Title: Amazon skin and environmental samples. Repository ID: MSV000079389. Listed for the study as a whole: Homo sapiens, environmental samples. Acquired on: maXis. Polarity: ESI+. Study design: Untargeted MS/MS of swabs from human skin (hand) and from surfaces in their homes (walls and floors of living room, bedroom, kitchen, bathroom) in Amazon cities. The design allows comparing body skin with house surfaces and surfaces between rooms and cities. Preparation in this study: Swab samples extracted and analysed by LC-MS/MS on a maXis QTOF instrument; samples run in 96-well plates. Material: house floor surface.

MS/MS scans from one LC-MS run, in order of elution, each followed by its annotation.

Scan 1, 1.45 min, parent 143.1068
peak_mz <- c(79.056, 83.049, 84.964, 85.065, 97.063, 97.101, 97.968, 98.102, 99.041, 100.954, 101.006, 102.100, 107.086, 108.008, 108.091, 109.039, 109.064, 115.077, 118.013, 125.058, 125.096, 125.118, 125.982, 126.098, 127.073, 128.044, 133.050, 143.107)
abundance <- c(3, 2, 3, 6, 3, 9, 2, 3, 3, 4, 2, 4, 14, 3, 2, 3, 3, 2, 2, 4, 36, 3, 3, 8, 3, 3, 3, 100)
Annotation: Composition C8H15O2+; not identified further. (p = 1.00).
Possible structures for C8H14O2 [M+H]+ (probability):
- 12% CCCC1CCCC(=O)O1
- 6% gamma-Octanolactone, CCCCC1CCC(=O)O1
- 5% 9-oxabicyclo[3.3.1]nonan-2-ol, OC1CCC2CCCC1O2
- 77% none of these

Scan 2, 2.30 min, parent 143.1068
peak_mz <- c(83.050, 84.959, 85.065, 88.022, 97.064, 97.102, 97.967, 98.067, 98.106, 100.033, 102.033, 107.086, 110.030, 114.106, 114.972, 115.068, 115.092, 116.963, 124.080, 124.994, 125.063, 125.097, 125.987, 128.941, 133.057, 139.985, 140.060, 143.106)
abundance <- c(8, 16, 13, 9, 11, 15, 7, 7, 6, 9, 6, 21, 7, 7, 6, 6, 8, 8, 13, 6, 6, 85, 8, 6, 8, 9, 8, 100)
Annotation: Composition C8H15O2+; not identified further. (p = 1.00).
Possible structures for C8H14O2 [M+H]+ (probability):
- 9% CCCC1CCCC(=O)O1
- 7% gamma-Octanolactone, CCCCC1CCC(=O)O1
- 5% 6,7-dimethyloxepan-2-one, CC1CCCC(=O)OC1C
- 79% none of these

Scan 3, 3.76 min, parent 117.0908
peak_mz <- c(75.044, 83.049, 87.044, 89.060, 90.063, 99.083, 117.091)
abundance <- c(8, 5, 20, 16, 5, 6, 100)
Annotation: Ion C6H13O2+, likely [M+H]+ of C6H12O2; structure open. Class: Fatty Acyls. (p = 0.96).
Possible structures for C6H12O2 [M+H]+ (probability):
- 37% hexanoate, CCCCCC(=O)O
- 7% 4-Methylvaleric acid, CC(C)CCC(=O)O
- 4% 2-Methylvaleric Acid, CCCC(C)C(=O)O
- 3% 2,2-dimethylbutyric acid, CCC(C)(C)C(=O)O
- 3% 2-ethylbutyric acid, CCC(CC)C(=O)O
- 46% none of these

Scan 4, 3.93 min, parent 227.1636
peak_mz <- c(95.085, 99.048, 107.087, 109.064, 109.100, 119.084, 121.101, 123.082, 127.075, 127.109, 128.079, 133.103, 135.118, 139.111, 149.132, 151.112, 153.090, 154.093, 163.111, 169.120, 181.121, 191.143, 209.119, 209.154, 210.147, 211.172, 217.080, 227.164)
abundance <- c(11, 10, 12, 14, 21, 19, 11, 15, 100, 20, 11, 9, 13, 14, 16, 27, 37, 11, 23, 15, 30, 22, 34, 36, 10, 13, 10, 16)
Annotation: Composition C13H23O3+; not identified further. (p = 1.00)

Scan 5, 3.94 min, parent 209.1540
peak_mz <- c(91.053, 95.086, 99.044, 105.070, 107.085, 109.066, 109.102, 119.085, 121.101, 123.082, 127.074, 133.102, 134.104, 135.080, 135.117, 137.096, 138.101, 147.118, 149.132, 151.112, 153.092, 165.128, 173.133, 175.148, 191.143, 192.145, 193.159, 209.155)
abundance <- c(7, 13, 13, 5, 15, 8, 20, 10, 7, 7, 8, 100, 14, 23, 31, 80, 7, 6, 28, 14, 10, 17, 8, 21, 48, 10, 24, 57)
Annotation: Composition C13H21O2+; not identified further. (p = 1.00) Co-elutes with 4, which gives this ion as a fragment: possibly formed in the source.

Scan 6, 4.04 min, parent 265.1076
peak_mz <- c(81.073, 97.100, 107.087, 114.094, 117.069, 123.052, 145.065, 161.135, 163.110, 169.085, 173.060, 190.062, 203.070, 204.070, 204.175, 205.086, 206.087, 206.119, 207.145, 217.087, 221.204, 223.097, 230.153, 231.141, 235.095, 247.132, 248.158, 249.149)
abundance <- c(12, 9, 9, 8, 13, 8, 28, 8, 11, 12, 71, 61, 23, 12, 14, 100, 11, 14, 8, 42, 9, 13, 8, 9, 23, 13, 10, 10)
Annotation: Ion formula probably C14H17O5+. (p = 0.88)

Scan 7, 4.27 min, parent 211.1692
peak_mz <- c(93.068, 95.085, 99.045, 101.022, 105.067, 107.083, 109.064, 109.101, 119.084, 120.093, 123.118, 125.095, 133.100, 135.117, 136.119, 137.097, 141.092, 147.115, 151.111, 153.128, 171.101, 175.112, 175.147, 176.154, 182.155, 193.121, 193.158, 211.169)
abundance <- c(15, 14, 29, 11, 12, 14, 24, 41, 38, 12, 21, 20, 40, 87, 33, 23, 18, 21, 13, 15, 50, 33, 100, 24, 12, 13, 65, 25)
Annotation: Composition C13H23O2+; not identified further. (p = 0.99)

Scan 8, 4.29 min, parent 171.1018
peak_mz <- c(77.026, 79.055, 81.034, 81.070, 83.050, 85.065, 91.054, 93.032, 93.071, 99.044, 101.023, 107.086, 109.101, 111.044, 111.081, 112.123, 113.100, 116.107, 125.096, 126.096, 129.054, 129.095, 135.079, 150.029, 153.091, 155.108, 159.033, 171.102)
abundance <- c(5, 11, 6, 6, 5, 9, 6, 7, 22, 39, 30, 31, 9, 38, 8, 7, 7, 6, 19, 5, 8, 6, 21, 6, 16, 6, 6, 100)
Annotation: Fragment formulas: 111.044 C6H7O2+, 107.086 C8H11+, 99.044 C5H7O2+. Ion C9H15O3+, likely [M+H]+ of C9H14O3; structure open. (p = 0.91)
